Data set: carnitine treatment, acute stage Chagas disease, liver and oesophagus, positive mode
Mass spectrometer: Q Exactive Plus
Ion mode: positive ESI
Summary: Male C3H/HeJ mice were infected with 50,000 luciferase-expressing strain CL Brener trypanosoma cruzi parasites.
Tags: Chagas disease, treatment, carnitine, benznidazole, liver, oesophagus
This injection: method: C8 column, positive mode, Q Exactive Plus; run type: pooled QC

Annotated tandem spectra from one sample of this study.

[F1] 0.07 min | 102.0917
DOMINANT [60-100%]: m/z 55.0549 [C4H7+ (CH5NO lost)]
MAJOR [25-60%]: m/z 59.0498 [C3H7O+ (C2H5N lost)] / 72.0449 [C3H6NO+ (C2H6 lost)] / 83.0495 / 85.0288 / 102.0916 [precursor]
MINOR [5-25%]: m/z 55.0185 [C3H3O+ (C2H9N lost)] / 56.0501 [C3H6N+ (C2H6O lost)] / 57.0341 [C3H5O+ (C2H7N lost)] / 57.0705 [C4H9+ (CH3NO lost)] / 60.0451 [C2H6NO+ (C3H6 lost)] / 74.0605 [C3H8NO+ (C2H4 lost)] / 100.0395 / 100.0759
What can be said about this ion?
Ion formula C5H12NO+; adduct and structure open.

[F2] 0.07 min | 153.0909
DOMINANT [60-100%]: m/z 67.0547 [C5H7+ (C4H6O2 lost)] / 81.0703 [C6H9+ (C3H4O2 lost)] / 95.0857 [C7H11+ (C2H2O2 lost)]
MAJOR [25-60%]: m/z 55.0549 [C4H7+ (C5H6O2 lost)] / 69.0704 [C5H9+ (C4H4O2 lost)] / 79.0546 [C6H7+ (C3H6O2 lost)] / 83.0495 [C5H7O+ (C4H6O lost)] / 93.0701 [C7H9+ (C2H4O2 lost)] / 97.0649 [C6H9O+ (C3H4O lost)] / 107.0856 [C8H11+ (CH2O2 lost)] / 109.0648 [C7H9O+ (C2H4O lost)] / 109.1012 [C8H13+ (CO2 lost)] / 121.0283 / 153.0908 [precursor]
Identity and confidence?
Ion formula C9H13O2+; adduct and structure open.
Possible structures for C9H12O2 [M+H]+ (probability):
- 9% 2-Propenyl 2,4-hexadienoate, C=CCOC(=O)C=CC=CC
- 4% [(2Z,4Z)-hepta-2,4,6-trienyl] acetate, C=CC=CC=CCOC(C)=O
- 87% none of these

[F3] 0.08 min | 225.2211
DOMINANT [60-100%]: m/z 57.0705 [C4H9+ (C11H20O lost)] / 69.0704 [C5H9+ (C10H20O lost)] / 81.0703 [C6H9+ (C9H20O lost)] / 83.0859 [C6H11+ (C9H18O lost)] / 95.0858 [C7H11+ (C8H18O lost)]
MAJOR [25-60%]: m/z 55.0549 [C4H7+ (C11H22O lost)] / 67.0548 [C5H7+ (C10H22O lost)] / 71.0860 [C5H11+ (C10H18O lost)] / 97.1014 [C7H13+ (C8H16O lost)] / 109.1014 [C8H13+ (C7H16O lost)]
MINOR [5-25%]: m/z 85.1015 [C6H13+ (C9H16O lost)] / 93.0701 [C7H9+ (C8H20O lost)] / 107.0855 [C8H11+ (C7H18O lost)] / 123.1167 [C9H15+ (C6H14O lost)]
Identity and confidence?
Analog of FA 14:1; mass difference -1.9793, +CH2 -O. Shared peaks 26, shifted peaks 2. So [M+H]+ of C15H28O. The scaffold is a hypothesis.
